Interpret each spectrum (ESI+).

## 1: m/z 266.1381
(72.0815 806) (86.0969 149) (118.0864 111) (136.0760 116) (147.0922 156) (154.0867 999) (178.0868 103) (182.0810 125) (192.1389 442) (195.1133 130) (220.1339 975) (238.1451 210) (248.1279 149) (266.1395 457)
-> The ion is C14H20NO4+. Likely class: Carboxylic acids and derivatives. Elutes at 607 s.
Fragment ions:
- 72.0815: C4H10N+
- 86.0969: C5H12N+
- 118.0864: C5H12NO2+
- 136.0760: C8H10NO+
- 154.0867: C8H12NO2+
- 178.0868: C10H12NO2+ (C4H8O2 lost)
- 182.0810: C9H12NO3+ (C5H8O lost)
- 192.1389: C12H18NO+ (C2H2O3 lost)
- 220.1339: C13H18NO2+ (CH2O2 lost)
- 238.1451: C13H20NO3+ (CO lost)
- 266.1395: C14H20NO4+ precursor

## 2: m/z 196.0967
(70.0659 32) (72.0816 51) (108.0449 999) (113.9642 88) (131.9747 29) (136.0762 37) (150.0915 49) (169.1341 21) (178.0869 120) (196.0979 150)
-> The ion is C10H14NO3+. Elutes at 594 s.
Fragment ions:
- 72.0816: C4H10N+
- 108.0449: C6H6NO+ (C4H8O2 lost)
- 150.0915: C9H12NO+ (CH2O2 lost)
- 178.0869: C10H12NO2+ (H2O lost)
- 196.0979: C10H14NO3+ precursor

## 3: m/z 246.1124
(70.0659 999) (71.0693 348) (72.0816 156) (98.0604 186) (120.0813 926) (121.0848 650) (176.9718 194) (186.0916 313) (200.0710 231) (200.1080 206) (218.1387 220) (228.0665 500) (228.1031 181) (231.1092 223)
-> The ion is C14H16NO3+. Elutes at 603 s.
Fragment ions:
- 70.0659: C4H8N+
- 72.0816: C4H10N+
- 98.0604: C5H8NO+
- 120.0813: C8H10N+
- 186.0916: C12H12NO+ (C2H4O2 lost)
- 200.0710: C12H10NO2+ (C2H6O lost)
- 200.1080: C13H14NO+ (CH2O2 lost)
- 228.1031: C14H14NO2+ (H2O lost)

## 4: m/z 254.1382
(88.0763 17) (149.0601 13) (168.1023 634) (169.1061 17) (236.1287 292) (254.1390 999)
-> The ion is C13H20NO4+. Elutes at 603 s.
Fragment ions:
- 168.1023: C9H14NO2+ (C4H6O2 lost)
- 236.1287: C13H18NO3+ (H2O lost)
- 254.1390: C13H20NO4+ precursor

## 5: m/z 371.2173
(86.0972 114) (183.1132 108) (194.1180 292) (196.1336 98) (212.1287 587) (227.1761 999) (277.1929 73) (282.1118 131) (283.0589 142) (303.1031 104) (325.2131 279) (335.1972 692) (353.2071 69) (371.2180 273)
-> The ion is C18H31N2O6+. Elutes at 563 s.
Fragment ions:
- 86.0972: C5H12N+
- 183.1132: C9H15N2O2+
- 194.1180: C11H16NO2+
- 196.1336: C11H18NO2+
- 212.1287: C11H18NO3+
- 227.1761: C12H23N2O2+
- 277.1929: C16H25N2O2+ (C2H6O4 lost)
- 282.1118: C14H18O6+•
- 325.2131: C17H29N2O4+ (CH2O2 lost)
- 335.1972: C18H27N2O4+ (2 H2O lost)
- 371.2180: C18H31N2O6+ precursor

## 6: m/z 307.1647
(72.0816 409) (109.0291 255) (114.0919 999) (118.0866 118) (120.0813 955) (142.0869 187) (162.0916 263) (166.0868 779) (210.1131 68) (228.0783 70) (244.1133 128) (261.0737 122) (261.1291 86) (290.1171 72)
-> Likely formula C16H22N2O4 ([M+H]+, ion C16H23N2O4+). Elutes at 566 s.
Fragment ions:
- 72.0816: C4H10N+
- 109.0291: C6H5O2+
- 114.0919: C6H12NO+
- 118.0866: C5H12NO2+
- 120.0813: C8H10N+
- 142.0869: C7H12NO2+
- 162.0916: C10H12NO+
- 166.0868: C9H12NO2+
- 210.1131: C11H16NO3+ (C5H7NO lost)

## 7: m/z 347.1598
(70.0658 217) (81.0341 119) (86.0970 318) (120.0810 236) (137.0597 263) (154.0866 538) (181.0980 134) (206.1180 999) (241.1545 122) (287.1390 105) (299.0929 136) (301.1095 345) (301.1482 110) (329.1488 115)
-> The ion is C18H23N2O5+. Elutes at 570 s.
Fragment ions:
- 70.0658: C4H8N+
- 81.0341: C5H5O+
- 86.0970: C5H12N+
- 120.0810: C8H10N+
- 137.0597: C8H9O2+
- 154.0866: C8H12NO2+
- 181.0980: C9H13N2O2+
- 206.1180: C12H16NO2+
- 301.1095: C17H17O5+ (CH6N2 lost)

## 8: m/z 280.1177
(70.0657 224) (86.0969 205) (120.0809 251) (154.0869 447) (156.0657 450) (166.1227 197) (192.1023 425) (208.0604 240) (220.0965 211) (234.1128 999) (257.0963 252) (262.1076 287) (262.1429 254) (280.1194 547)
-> Likely formula C14H17NO5 ([M+H]+, ion C14H18NO5+). Elutes at 565 s.
Fragment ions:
- 70.0657: C4H8N+
- 86.0969: C5H12N+
- 120.0809: C8H10N+
- 154.0869: C8H12NO2+
- 156.0657: C7H10NO3+
- 166.1227: C10H16NO+
- 192.1023: C11H14NO2+ (C3H4O3 lost)
- 234.1128: C13H16NO3+ (CH2O2 lost)
- 262.1076: C14H16NO4+ (H2O lost)
- 280.1194: C14H18NO5+ precursor

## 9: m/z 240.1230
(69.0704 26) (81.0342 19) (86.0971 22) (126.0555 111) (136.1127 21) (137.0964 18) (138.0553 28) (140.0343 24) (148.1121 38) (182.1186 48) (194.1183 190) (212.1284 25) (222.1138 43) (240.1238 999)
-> Likely formula C12H17NO4 ([M+H]+, ion C12H18NO4+). Elutes at 607 s.
Fragment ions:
- 69.0704: C5H9+
- 81.0342: C5H5O+
- 86.0971: C5H12N+
- 126.0555: C6H8NO2+
- 136.1127: C9H14N+
- 137.0964: C9H13O+
- 138.0553: C7H8NO2+
- 140.0343: C6H6NO3+
- 148.1121: C10H14N+ (C2H4O4 lost)
- 182.1186: C10H16NO2+ (C2H2O2 lost)
- 194.1183: C11H16NO2+ (CH2O2 lost)
- 212.1284: C11H18NO3+ (CO lost)
- 222.1138: C12H16NO3+ (H2O lost)
- 240.1238: C12H18NO4+ precursor

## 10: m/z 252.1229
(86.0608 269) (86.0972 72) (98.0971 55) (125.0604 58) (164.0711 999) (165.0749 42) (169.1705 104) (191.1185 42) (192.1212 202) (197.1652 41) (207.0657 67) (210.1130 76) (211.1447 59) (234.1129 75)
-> The ion is C13H18NO4+. Elutes at 575 s.
Fragment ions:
- 86.0608: C4H8NO+
- 86.0972: C5H12N+
- 98.0971: C6H12N+
- 125.0604: C7H9O2+
- 164.0711: C9H10NO2+ (C4H8O2 lost)
- 207.0657: C11H11O4+ (C2H7N lost)
- 210.1130: C11H16NO3+ (C2H2O lost)
- 234.1129: C13H16NO3+ (H2O lost)

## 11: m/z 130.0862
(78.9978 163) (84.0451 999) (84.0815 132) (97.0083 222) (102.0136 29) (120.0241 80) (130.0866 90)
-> The ion is C6H12NO2+. Elutes at 601 s.
Fragment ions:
- 84.0451: C4H6NO+ (C2H6O lost)
- 84.0815: C5H10N+ (CH2O2 lost)
- 130.0866: C6H12NO2+ precursor

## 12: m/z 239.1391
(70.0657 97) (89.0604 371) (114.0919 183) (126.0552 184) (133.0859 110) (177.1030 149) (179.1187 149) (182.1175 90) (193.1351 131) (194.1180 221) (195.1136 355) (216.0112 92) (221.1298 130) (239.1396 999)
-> The ion is C12H19N2O3+. Elutes at 568 s.
Fragment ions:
- 70.0657: C4H8N+
- 114.0919: C6H12NO+
- 126.0552: C6H8NO2+
- 177.1030: C10H13N2O+ (C2H6O2 lost)
- 179.1187: C10H15N2O+ (C2H4O2 lost)
- 182.1175: C10H16NO2+ (C2H3NO lost)
- 193.1351: C11H17N2O+ (CH2O2 lost)
- 194.1180: C11H16NO2+ (CH3NO lost)
- 195.1136: C10H15N2O2+ (C2H4O lost)
- 221.1298: C12H17N2O2+ (H2O lost)
- 239.1396: C12H19N2O3+ precursor

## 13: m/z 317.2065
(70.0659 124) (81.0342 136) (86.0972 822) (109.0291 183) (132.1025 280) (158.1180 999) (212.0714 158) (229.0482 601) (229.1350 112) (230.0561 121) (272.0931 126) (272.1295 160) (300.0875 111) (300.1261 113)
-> Likely formula C15H28N2O5 ([M+H]+, ion C15H29N2O5+). Likely class: Carboxylic acids and derivatives. Elutes at 596 s.
Fragment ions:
- 70.0659: C4H8N+
- 81.0342: C5H5O+
- 86.0972: C5H12N+
- 109.0291: C6H5O2+
- 132.1025: C6H14NO2+
- 158.1180: C8H16NO2+
- 229.1350: C14H17N2O+ (CH12O4 lost)

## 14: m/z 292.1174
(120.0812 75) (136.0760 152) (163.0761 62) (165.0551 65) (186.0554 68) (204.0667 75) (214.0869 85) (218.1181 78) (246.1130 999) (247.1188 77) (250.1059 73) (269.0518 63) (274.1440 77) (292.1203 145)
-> Likely formula C15H17NO5 ([M+H]+, ion C15H18NO5+). Elutes at 563 s.
Fragment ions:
- 120.0812: C8H10N+
- 136.0760: C8H10NO+
- 163.0761: C10H11O2+
- 165.0551: C9H9O3+
- 186.0554: C11H8NO2+
- 204.0667: C11H10NO3+ (C4H8O2 lost)
- 214.0869: C13H12NO2+ (C2H6O3 lost)
- 218.1181: C13H16NO2+ (C2H2O3 lost)
- 246.1130: C14H16NO3+ (CH2O2 lost)
- 292.1203: C15H18NO5+ precursor

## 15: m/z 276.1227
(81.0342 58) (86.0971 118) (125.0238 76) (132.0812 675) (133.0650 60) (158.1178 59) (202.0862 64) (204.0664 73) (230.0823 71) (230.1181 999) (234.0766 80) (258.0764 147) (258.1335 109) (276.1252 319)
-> Likely formula C15H17NO4 ([M+H]+, ion C15H18NO4+). Elutes at 576 s.
Fragment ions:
- 81.0342: C5H5O+
- 86.0971: C5H12N+
- 125.0238: C6H5O3+
- 132.0812: C9H10N+
- 133.0650: C9H9O+
- 204.0664: C11H10NO3+ (C4H8O lost)
- 230.0823: C13H12NO3+ (C2H6O lost)
- 230.1181: C14H16NO2+ (CH2O2 lost)
- 234.0766: C12H12NO4+ (C3H6 lost)
- 276.1252: C15H18NO4+ precursor

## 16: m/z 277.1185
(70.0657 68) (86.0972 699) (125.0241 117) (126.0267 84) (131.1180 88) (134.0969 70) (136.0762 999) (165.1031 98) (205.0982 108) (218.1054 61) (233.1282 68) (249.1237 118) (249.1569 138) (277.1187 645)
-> Likely formula C14H16N2O4 ([M+H]+, ion C14H17N2O4+). Elutes at 570 s.
Fragment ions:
- 70.0657: C4H8N+
- 86.0972: C5H12N+
- 125.0241: C6H5O3+
- 134.0969: C9H12N+
- 136.0762: C8H10NO+
- 165.1031: C9H13N2O+
- 205.0982: C11H13N2O2+ (C3H4O2 lost)
- 249.1237: C13H17N2O3+ (CO lost)
- 277.1187: C14H17N2O4+ precursor

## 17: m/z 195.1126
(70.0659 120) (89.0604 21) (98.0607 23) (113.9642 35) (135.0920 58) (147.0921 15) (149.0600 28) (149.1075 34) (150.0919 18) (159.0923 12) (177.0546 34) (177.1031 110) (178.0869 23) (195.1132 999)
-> The ion is C10H15N2O2+. Elutes at 584 s.
Fragment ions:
- 70.0659: C4H8N+
- 98.0607: C5H8NO+ (C5H7NO lost)
- 135.0920: C8H11N2+ (C2H4O2 lost)
- 147.0921: C9H11N2+ (CH4O2 lost)
- 149.0600: C9H9O2+ (CH6N2 lost)
- 149.1075: C9H13N2+ (CH2O2 lost)
- 150.0919: C9H12NO+ (CH3NO lost)
- 159.0923: C10H11N2+ (2 H2O lost)
- 177.1031: C10H13N2O+ (H2O lost)
- 178.0869: C10H12NO2+ (NH3 lost)
- 195.1132: C10H15N2O2+ precursor

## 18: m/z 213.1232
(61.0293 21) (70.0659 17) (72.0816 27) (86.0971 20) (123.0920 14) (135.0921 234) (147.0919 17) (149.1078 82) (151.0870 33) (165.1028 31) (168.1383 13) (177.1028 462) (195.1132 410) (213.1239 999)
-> The ion is C10H17N2O3+. Elutes at 602 s.
Fragment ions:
- 61.0293: C2H5O2+
- 72.0816: C4H10N+
- 86.0971: C5H12N+
- 135.0921: C8H11N2+ (C2H6O3 lost)
- 149.1078: C9H13N2+ (CH2O2 + H2O lost)
- 151.0870: C8H11N2O+ (C2H6O2 lost)
- 165.1028: C9H13N2O+ (CH4O2 lost)
- 177.1028: C10H13N2O+ (2 H2O lost)
- 195.1132: C10H15N2O2+ (H2O lost)
- 213.1239: C10H17N2O3+ precursor

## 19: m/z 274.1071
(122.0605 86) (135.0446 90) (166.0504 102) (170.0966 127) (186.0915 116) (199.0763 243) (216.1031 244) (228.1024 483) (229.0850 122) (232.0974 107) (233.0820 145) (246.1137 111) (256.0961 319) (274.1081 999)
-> The ion is C15H16NO4+. Elutes at 583 s.
Fragment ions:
- 122.0605: C7H8NO+
- 135.0446: C8H7O2+
- 166.0504: C8H8NO3+
- 170.0966: C12H12N+
- 186.0915: C12H12NO+ (C3H4O3 lost)
- 199.0763: C13H11O2+ (C2H5NO2 lost)
- 216.1031: C13H14NO2+ (C2H2O2 lost)
- 228.1024: C14H14NO2+ (CH2O2 lost)
- 232.0974: C13H14NO3+ (C2H2O lost)
- 233.0820: C13H13O4+ (C2H3N lost)
- 246.1137: C14H16NO3+ (CO lost)
- 274.1081: C15H16NO4+ precursor

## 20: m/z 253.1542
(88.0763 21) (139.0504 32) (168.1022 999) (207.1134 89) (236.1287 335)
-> The ion is C13H21N2O3+. Elutes at 605 s.
Fragment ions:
- 168.1022: C9H14NO2+ (C4H7NO lost)
- 207.1134: C11H15N2O2+ (C2H6O lost)
- 236.1287: C13H18NO3+ (NH3 lost)

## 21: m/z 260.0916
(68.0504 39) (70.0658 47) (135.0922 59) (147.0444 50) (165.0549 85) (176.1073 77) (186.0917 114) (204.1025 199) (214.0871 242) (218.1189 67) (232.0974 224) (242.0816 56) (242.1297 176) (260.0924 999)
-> The ion is C14H14NO4+. Elutes at 567 s.
Fragment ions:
- 68.0504: C4H6N+
- 70.0658: C4H8N+
- 147.0444: C9H7O2+
- 165.0549: C9H9O3+ (C5H5NO lost)
- 176.1073: C11H14NO+ (C3O3 lost)
- 186.0917: C12H12NO+ (C2H2O3 lost)
- 204.1025: C12H14NO2+ (C2O2 lost)
- 214.0871: C13H12NO2+ (CH2O2 lost)
- 232.0974: C13H14NO3+ (CO lost)
- 242.0816: C14H12NO3+ (H2O lost)
- 260.0924: C14H14NO4+ precursor

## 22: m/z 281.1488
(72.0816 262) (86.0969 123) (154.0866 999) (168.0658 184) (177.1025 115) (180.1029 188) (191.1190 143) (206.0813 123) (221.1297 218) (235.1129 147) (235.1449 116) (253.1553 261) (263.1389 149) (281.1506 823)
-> The ion is C14H21N2O4+. Possibly formed in the source. Elutes at 565 s.
Fragment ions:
- 72.0816: C4H10N+
- 86.0969: C5H12N+
- 154.0866: C8H12NO2+
- 168.0658: C8H10NO3+
- 177.1025: C10H13N2O+
- 180.1029: C10H14NO2+
- 191.1190: C11H15N2O+ (C3H6O3 lost)
- 206.0813: C11H12NO3+ (C3H9NO lost)
- 221.1297: C12H17N2O2+ (C2H4O2 lost)
- 235.1449: C13H19N2O2+ (CH2O2 lost)
- 253.1553: C13H21N2O3+ (CO lost)
- 281.1506: C14H21N2O4+ precursor

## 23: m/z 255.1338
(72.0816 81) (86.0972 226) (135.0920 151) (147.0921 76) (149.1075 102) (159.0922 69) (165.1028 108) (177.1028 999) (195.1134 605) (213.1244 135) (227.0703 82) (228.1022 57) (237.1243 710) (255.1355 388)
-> The ion is C12H19N2O4+. Elutes at 580 s.
Fragment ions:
- 72.0816: C4H10N+
- 86.0972: C5H12N+
- 135.0920: C8H11N2+
- 147.0921: C9H11N2+
- 149.1075: C9H13N2+
- 159.0922: C10H11N2+ (C2H8O4 lost)
- 165.1028: C9H13N2O+ (C3H6O3 lost)
- 177.1028: C10H13N2O+ (C2H6O3 lost)
- 195.1134: C10H15N2O2+ (C2H4O2 lost)
- 213.1244: C10H17N2O3+ (C2H2O lost)
- 237.1243: C12H17N2O3+ (H2O lost)
- 255.1355: C12H19N2O4+ precursor

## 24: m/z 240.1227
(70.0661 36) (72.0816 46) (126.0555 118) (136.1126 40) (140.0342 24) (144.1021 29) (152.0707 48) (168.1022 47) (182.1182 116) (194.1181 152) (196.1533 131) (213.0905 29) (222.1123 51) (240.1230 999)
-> Likely formula C12H17NO4 ([M+H]+, ion C12H18NO4+). Likely class: Carboxylic acids and derivatives. Elutes at 584 s.
Fragment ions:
- 70.0661: C4H8N+
- 72.0816: C4H10N+
- 126.0555: C6H8NO2+
- 136.1126: C9H14N+
- 140.0342: C6H6NO3+
- 144.1021: C7H14NO2+ (C5H4O2 lost)
- 152.0707: C8H10NO2+ (C4H8O2 lost)
- 168.1022: C9H14NO2+ (C3H4O2 lost)
- 182.1182: C10H16NO2+ (C2H2O2 lost)
- 194.1181: C11H16NO2+ (CH2O2 lost)
- 240.1230: C12H18NO4+ precursor

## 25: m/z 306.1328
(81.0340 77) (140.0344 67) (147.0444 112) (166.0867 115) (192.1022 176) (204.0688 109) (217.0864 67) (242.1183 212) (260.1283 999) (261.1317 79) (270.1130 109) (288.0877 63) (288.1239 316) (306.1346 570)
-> The ion is C16H20NO5+. Elutes at 577 s.
Fragment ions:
- 81.0340: C5H5O+
- 140.0344: C6H6NO3+
- 147.0444: C9H7O2+
- 166.0867: C9H12NO2+
- 192.1022: C11H14NO2+
- 217.0864: C13H13O3+ (C3H7NO2 lost)
- 242.1183: C15H16NO2+ (CH2O2 + H2O lost)
- 260.1283: C15H18NO3+ (CH2O2 lost)
- 270.1130: C16H16NO3+ (2 H2O lost)
- 288.1239: C16H18NO4+ (H2O lost)
- 306.1346: C16H20NO5+ precursor

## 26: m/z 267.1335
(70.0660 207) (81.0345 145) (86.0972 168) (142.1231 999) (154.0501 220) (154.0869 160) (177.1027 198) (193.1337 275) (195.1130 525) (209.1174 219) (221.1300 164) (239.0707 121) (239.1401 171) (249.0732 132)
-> Best ion formula, uncertain: C13H19N2O4+. Elutes at 574 s.
Fragment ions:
- 70.0660: C4H8N+
- 81.0345: C5H5O+
- 86.0972: C5H12N+
- 142.1231: C8H16NO+
- 154.0501: C7H8NO3+
- 154.0869: C8H12NO2+
- 177.1027: C10H13N2O+ (C3H6O3 lost)
- 193.1337: C11H17N2O+ (C2H2O3 lost)
- 195.1130: C10H15N2O2+ (C3H4O2 lost)
- 209.1174: C12H17O3+ (CH2N2O lost)
- 221.1300: C12H17N2O2+ (CH2O2 lost)
- 239.1401: C12H19N2O3+ (CO lost)

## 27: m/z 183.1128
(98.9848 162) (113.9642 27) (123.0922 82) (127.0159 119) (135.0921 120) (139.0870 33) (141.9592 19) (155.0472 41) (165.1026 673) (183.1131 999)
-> The ion is C9H15N2O2+. Elutes at 593 s.
Fragment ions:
- 123.0922: C7H11N2+ (C2H4O2 lost)
- 135.0921: C8H11N2+ (CH4O2 lost)
- 139.0870: C7H11N2O+ (C2H4O lost)
- 165.1026: C9H13N2O+ (H2O lost)
- 183.1131: C9H15N2O2+ precursor

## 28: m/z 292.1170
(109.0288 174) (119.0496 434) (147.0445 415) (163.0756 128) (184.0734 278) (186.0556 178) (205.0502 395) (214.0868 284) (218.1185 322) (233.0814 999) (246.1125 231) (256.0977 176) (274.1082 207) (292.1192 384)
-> The ion is C15H18NO5+. Elutes at 586 s.
Fragment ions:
- 109.0288: C6H5O2+
- 119.0496: C8H7O+
- 147.0445: C9H7O2+
- 163.0756: C10H11O2+
- 184.0734: C9H12O4+•
- 186.0556: C11H8NO2+
- 205.0502: C11H9O4+ (C4H9NO lost)
- 214.0868: C13H12NO2+ (C2H6O3 lost)
- 218.1185: C13H16NO2+ (C2H2O3 lost)
- 233.0814: C13H13O4+ (C2H5NO lost)
- 256.0977: C15H14NO3+ (2 H2O lost)
- 274.1082: C15H16NO4+ (H2O lost)
- 292.1192: C15H18NO5+ precursor

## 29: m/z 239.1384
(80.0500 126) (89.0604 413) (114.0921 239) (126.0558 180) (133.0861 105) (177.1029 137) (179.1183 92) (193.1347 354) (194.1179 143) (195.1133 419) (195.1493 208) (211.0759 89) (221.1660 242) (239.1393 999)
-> The ion is C12H19N2O3+. Elutes at 591 s.
Fragment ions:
- 80.0500: C5H6N+
- 114.0921: C6H12NO+
- 126.0558: C6H8NO2+
- 177.1029: C10H13N2O+ (C2H6O2 lost)
- 179.1183: C10H15N2O+ (C2H4O2 lost)
- 193.1347: C11H17N2O+ (CH2O2 lost)
- 194.1179: C11H16NO2+ (CH3NO lost)
- 195.1133: C10H15N2O2+ (C2H4O lost)
- 195.1493: C11H19N2O+ (CO2 lost)
- 239.1393: C12H19N2O3+ precursor

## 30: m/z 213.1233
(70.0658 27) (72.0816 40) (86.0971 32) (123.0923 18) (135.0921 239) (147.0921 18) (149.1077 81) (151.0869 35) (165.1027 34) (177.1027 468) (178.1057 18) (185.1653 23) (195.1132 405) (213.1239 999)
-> Likely formula C10H16N2O3 ([M+H]+, ion C10H17N2O3+). Elutes at 579 s.
Possible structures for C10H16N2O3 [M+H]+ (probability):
- Cc1cnc(C)c(CC(O)C(O)CO)n1 (in silico), p=8%
- 4-(5,6-dimethylpyrazin-2-yl)butane-1,2,3-triol, Cc1ncc(CC(O)C(O)CO)nc1C, p=7%
- Cc1cnc(CC(O)C(O)CO)c(C)n1 (in silico), p=4%
- something else, p=81%
Fragment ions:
- 70.0658: C4H8N+
- 72.0816: C4H10N+
- 86.0971: C5H12N+
- 135.0921: C8H11N2+ (C2H6O3 lost)
- 149.1077: C9H13N2+ (CH2O2 + H2O lost)
- 151.0869: C8H11N2O+ (C2H6O2 lost)
- 165.1027: C9H13N2O+ (CH4O2 lost)
- 177.1027: C10H13N2O+ (2 H2O lost)
- 195.1132: C10H15N2O2+ (H2O lost)
- 213.1239: C10H17N2O3+ precursor

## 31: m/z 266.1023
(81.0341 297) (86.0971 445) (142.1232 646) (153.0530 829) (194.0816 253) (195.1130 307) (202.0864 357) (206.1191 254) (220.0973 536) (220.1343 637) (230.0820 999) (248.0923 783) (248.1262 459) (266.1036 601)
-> The ion is C13H16NO5+. Elutes at 573 s.
Fragment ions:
- 81.0341: C5H5O+
- 86.0971: C5H12N+
- 194.0816: C10H12NO3+ (C3H4O2 lost)
- 202.0864: C12H12NO2+ (CH2O2 + H2O lost)
- 220.0973: C12H14NO3+ (CH2O2 lost)
- 230.0820: C13H12NO3+ (2 H2O lost)
- 248.0923: C13H14NO4+ (H2O lost)
- 266.1036: C13H16NO5+ precursor

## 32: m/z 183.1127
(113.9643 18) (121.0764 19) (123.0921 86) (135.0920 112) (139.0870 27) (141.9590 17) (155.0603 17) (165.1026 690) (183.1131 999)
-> The ion is C9H15N2O2+. Elutes at 571 s.
Fragment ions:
- 123.0921: C7H11N2+ (C2H4O2 lost)
- 135.0920: C8H11N2+ (CH4O2 lost)
- 165.1026: C9H13N2O+ (H2O lost)
- 183.1131: C9H15N2O2+ precursor

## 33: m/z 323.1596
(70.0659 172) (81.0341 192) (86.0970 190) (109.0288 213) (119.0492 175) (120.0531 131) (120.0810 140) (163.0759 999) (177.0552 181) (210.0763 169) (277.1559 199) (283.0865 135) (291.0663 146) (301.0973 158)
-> Likely formula C16H22N2O5 ([M+H]+, ion C16H23N2O5+). Elutes at 597 s.
Fragment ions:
- 70.0659: C4H8N+
- 81.0341: C5H5O+
- 86.0970: C5H12N+
- 109.0288: C6H5O2+
- 119.0492: C8H7O+
- 120.0810: C8H10N+
- 163.0759: C10H11O2+
- 177.0552: C10H9O3+
- 210.0763: C10H12NO4+
- 277.1559: C15H21N2O3+ (CH2O2 lost)

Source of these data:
Source given for the study: cereal vinegar sediment (food)
Mass spectrometer: Q Exactive HF-X
Run details: method: positive mode, HSS T3, Q Exactive HF-X; material: cereal vinegar sediment; extract: 80% methanol
Study: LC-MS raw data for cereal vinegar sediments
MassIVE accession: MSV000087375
